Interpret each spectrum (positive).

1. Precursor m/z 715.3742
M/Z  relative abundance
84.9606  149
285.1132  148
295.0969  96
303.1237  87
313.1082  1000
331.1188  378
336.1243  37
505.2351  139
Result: Unassigned. Retention 3.1 min.

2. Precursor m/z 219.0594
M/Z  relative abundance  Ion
118.0659  35  C8H8N+
120.0814  227  C8H10N+ (C3HNOS lost)
121.0767  41  C7H9N2+ (C4H2OS lost)
130.0658  106  C9H8N+ (C2H3NOS lost)
132.0688  107  C8H8N2+•
142.0658  43  C10H8N+ (CH3NOS lost)
143.0609  197  C9H7N2+ (C2H4OS lost)
143.0735  133  C10H9N+•
144.0690  34
145.0766  112  C9H9N2+ (C2H2OS lost)
146.0970  196
159.0923  83  C10H11N2+ (COS lost)
160.0763  113  C10H10NO+ (CHNS lost)
171.0559  469  C10H7N2O+ (CH4S lost)
174.0379  454  C10H8NS+ (CH3NO lost)
176.0536  138  C10H10NS+ (HNCO lost)
177.1027  44
191.0645  167  C10H11N2S+ (CO lost)
191.1186  184
201.1029  53
202.0332  56  C11H8NOS+ (NH3 lost)
219.0594  1000  C11H11N2OS+ precursor
Result: C11H11N2OS+; most likely C11H10N2OS as [M+H]+. No structure assigned. Estimated probability 0.85. Retention 3.1 min.

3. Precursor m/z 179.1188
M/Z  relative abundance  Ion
135.0921  22
136.0999  591  C8H12N2+•
161.1078  43  C10H13N2+ (H2O lost)
179.1184  1000  C10H15N2O+ precursor
Result: Ion formula C10H15N2O+; adduct and structure open. Estimated probability 1.00. Retention 3.2 min.

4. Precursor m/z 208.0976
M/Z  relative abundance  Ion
84.9606  64
120.0814  1000  C8H10N+ (C3H4O3 lost)
125.1079  32
149.1079  666
162.0918  125  C10H12NO+ (CH2O2 lost)
165.1266  222
166.0868  263  C9H12NO2+ (C2H2O lost)
166.1342  53
167.1184  78
208.0976  56  C11H14NO3+ precursor
Result: C11H14NO3+; most likely C11H13NO3 as [M+H]+. No structure assigned. Likely class: Carboxylic acids and derivatives. Estimated probability 0.95. Retention 3.3 min.
Structure candidates for C11H13NO3 [M+H]+, most likely first: N-acetylphenylalanine, CC(=O)NC(Cc1ccccc1)C(=O)O 0.32; other 0.68

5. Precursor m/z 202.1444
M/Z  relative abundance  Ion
105.0706  36
107.0862  328  C8H11+ (C2H9NO3 lost)
109.0654  99  C7H9O+ (C3H11NO2 lost)
121.1017  148  C9H13+ (CH7NO3 lost)
139.1121  53  C9H15O+ (CH5NO2 lost)
149.0966  373  C10H13O+ (2 H2O + NH3 lost)
167.1071  1000  C10H15O2+ (H2O + NH3 lost)
185.1177  118  C10H17O3+ (NH3 lost)
Result: C10H20NO3+; most likely C10H16O3 as [M+NH4]+. No structure assigned. Likely class: Lactones. Estimated probability 0.99. Retention 3.3 min.
Structure candidates for C10H16O3 [M+NH4]+, most likely first: CC(=O)CCCCC1CCC(=O)O1 (in silico) 0.17; CC(=O)CCC1CC(=O)OC1(C)C 0.03; 6,6-dimethyl-5-(2-oxopropyl)oxan-2-one, CC(=O)CC1CCC(=O)OC1(C)C 0.03; other 0.77

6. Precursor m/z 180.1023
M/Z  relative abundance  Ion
86.0608  33
107.0498  387  C7H7O+ (C3H7NO lost)
110.0606  166  C6H8NO+ (C4H6O lost)
117.0704  56  C9H9+ (CH5NO2 lost)
121.0653  749  C8H9O+ (C2H5NO lost)
135.0808  55  C9H11O+ (CH3NO lost)
138.0916  56  C8H12NO+ (C2H2O lost)
145.0652  110  C10H9O+ (H2O + NH3 lost)
163.0757  1000  C10H11O2+ (NH3 lost)
180.1023  81  C10H14NO2+ precursor
Result: C10H14NO2+; most likely C10H13NO2 as [M+H]+. No structure assigned. Estimated probability 0.88. Retention 3.2 min.

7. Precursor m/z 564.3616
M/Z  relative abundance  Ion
87.0450  111  C4H7O2+
89.0606  1000  C4H9O2+
131.0707  43  C6H11O3+
133.0865  681  C6H13O3+
177.1129  208  C8H17O4+
221.1390  35  C10H21O5+
266.0905  56
547.3345  75  C24H51O13+ (NH3 lost)
Result: C24H50O13, seen as [M+NH4]+. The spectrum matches dodecaethylene glycol, OCCOCCOCCOCCOCCOCCOCCOCCOCCOCCOCCOCCO (MSI level 2). A positional isomer or stereoisomer could give the same spectrum. Retention 3.2 min.

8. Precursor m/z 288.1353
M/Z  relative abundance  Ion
125.0715  419  C6H9N2O+
153.0664  147  C7H9N2O2+
174.0556  68  C10H8NO2+
195.0771  1000  C9H11N2O3+ (C6H7N lost)
288.1349  59  C15H18N3O3+ precursor
Result: Ion formula C15H18N3O3+; adduct and structure open. Estimated probability 1.00. Retention 3.2 min.

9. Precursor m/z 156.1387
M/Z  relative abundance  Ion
79.0551  86  C6H7+ (C3H11NO lost)
81.0708  307  C6H9+ (C3H9NO lost)
83.0500  133  C5H7O+ (C4H11N lost)
86.0609  252  C4H8NO+ (C5H10 lost)
86.0973  224  C5H12N+ (C4H6O lost)
93.0707  288  C7H9+ (C2H9NO lost)
95.0864  235  C7H11+ (C2H7NO lost)
97.0656  319  C6H9O+ (C3H9N lost)
97.1020  596  C7H13+ (C2H5NO lost)
100.0765  357  C5H10NO+ (C4H8 lost)
111.1175  237  C8H15+ (CH3NO lost)
114.0921  68  C6H12NO+ (C3H6 lost)
114.1284  94  C7H16N+ (C2H2O lost)
121.1018  456  C9H13+ (H2O + NH3 lost)
139.1122  1000  C9H15O+ (NH3 lost)
156.1389  686  C9H18NO+ precursor
Result: Ion formula C9H18NO+; adduct and structure open. Estimated probability 1.00. Retention 3.2 min.

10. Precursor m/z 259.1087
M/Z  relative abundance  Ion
97.0767  37  C5H9N2+
107.0498  96  C7H7O+
115.0760  30
125.0715  245  C6H9N2O+
134.0605  187  C8H8NO+
137.0714  79  C7H9N2O+
146.0605  27
162.0554  280  C9H8NO2+ (C5H7NO lost)
186.0920  33
188.1075  28
202.0869  30
203.1185  32
231.1135  874  C13H15N2O2+ (CO lost)
259.1085  1000  C14H15N2O3+ precursor
Result: C14H15N2O3+; most likely C14H14N2O3 as [M+H]+. No structure assigned. Likely class: Carboxylic acids and derivatives. Estimated probability 0.91. Retention 3.2 min.
Structure candidates for C14H14N2O3 [M+H]+, most likely first: O=C1NC(=Cc2ccc(O)cc2)C(=O)N2CCCC12 (in silico) 0.19; other 0.81

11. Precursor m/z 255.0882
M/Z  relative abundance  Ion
84.0565  55  C3H6N3+
110.0356  315  C4H4N3O+
123.0811  31
128.0460  1000  C4H6N3O2+
139.1122  41
144.0449  215  C9H6NO+
191.1072  76
201.0917  42
209.1178  35
219.1021  45
227.0937  33
255.0879  134  C13H11N4O2+ precursor
Result: Ion formula C13H11N4O2+; adduct and structure open. Estimated probability 0.99. Retention 3.3 min.

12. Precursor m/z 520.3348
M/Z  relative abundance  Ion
87.0450  85  C4H7O2+
89.0606  1000  C4H9O2+
131.0710  38  C6H11O3+
133.0865  722  C6H13O3+
177.1128  219  C8H17O4+
221.1392  34  C10H21O5+
503.3086  123  C22H47O12+ (NH3 lost)
Result: [M+NH4]+, C22H46O12, OCCOCCOCCOCCOCCOCCOCCOCCOCCOCCOCCO, undecaethylene glycol [level 2] Isomers are not excluded. Retention 3.1 min.

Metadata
Listed for the study as a whole: Epicoccum, Bacillus
MS platform: Q Exactive
Preparation in this study: Crude extracts of 1 L cultures grown for 1 week; analysed on a Q Exactive mass spectrometer.
Time: 1 week
Material: crude extract of culture
Study: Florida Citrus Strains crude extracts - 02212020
Tags: citrus
